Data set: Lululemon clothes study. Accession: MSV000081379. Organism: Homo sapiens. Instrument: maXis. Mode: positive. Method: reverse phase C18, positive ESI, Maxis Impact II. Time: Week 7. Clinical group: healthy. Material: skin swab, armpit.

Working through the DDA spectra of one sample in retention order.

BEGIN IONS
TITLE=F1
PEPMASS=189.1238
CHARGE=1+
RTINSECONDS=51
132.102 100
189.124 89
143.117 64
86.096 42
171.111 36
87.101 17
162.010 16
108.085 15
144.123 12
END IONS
C8H17N2O3+; most likely C8H16N2O3 as [M+H]+. No structure assigned. Likely class: Carboxylic acids and derivatives. Confidence 0.98.
Ranked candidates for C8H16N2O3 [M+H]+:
Gly-Ile, CCC(C)C(NC(=O)CN)C(=O)O (0.17)
none of these (0.83)
Peak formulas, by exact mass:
86.096: C5H12N+
132.102: C6H14NO2+ loss of C2H3NO
143.117: C7H15N2O+ loss of CH2O2
171.111: C8H15N2O2+ loss of H2O
189.124: C8H17N2O3+ (precursor)

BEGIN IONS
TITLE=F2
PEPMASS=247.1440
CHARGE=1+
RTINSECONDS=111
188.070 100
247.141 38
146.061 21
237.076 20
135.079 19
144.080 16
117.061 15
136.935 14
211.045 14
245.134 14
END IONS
Composition C14H19N2O2+; not identified further. Confidence 0.91.
Peak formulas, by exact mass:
135.079: C9H11O+
144.080: C10H10N+
146.061: C9H8NO+
188.070: C11H10NO2+ loss of C3H9N

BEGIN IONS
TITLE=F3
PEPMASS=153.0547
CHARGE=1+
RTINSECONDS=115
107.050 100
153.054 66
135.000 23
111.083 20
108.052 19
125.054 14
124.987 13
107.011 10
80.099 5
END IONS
C8H9O3+; most likely C8H8O3 as [M+H]+. No structure assigned. Confidence 0.99.
Ranked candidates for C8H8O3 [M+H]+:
Mandelic acid, O=C(O)C(O)c1ccccc1 (0.26)
none of these (0.74)
Peak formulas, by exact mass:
107.050: C7H7O+ loss of CH2O2
153.054: C8H9O3+ (precursor)

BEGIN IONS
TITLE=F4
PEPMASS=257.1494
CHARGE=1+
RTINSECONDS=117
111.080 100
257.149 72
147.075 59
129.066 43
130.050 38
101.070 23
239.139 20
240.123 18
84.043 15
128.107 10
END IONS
C12H21N2O4+; most likely C12H20N2O4 as [M+H]+. No structure assigned. Confidence 0.71.
Ranked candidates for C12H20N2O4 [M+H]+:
N(2)-[(2E)-3-methylhex-2-enoyl]-glutamine, CCCC(C)=CC(=O)NC(CCC(N)=O)C(=O)O (0.17)
5-amino-2-(hept-2-enoylamino)-5-oxopentanoic acid, CCCCC=CC(=O)NC(CCC(N)=O)C(=O)O (in silico) (0.06)
none of these (0.77)
Peak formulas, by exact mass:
84.043: C4H6NO+
101.070: C4H9N2O+
111.080: C7H11O+
128.107: C7H14NO+
129.066: C5H9N2O2+
130.050: C5H8NO3+
147.075: C5H11N2O3+
239.139: C12H19N2O3+ loss of H2O
240.123: C12H18NO4+ loss of NH3
257.149: C12H21N2O4+ (precursor)

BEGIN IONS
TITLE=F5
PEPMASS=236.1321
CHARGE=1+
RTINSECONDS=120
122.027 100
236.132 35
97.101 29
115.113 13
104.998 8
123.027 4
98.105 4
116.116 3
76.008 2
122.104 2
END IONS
C10H22NO3S+; most likely C10H21NO3S as [M+H]+. No structure assigned. Confidence 0.99.
Ranked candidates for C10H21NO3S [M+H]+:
S-(1-hydroxy-3-methylhexan-3-yl)-cysteine, CCCC(C)(CCO)SCC(N)C(=O)O (0.41)
none of these (0.59)
Peak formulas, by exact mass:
97.101: C7H13+
115.113: C7H15O+
122.027: C3H8NO2S+
123.027: C7H7S+
236.132: C10H22NO3S+ (precursor)
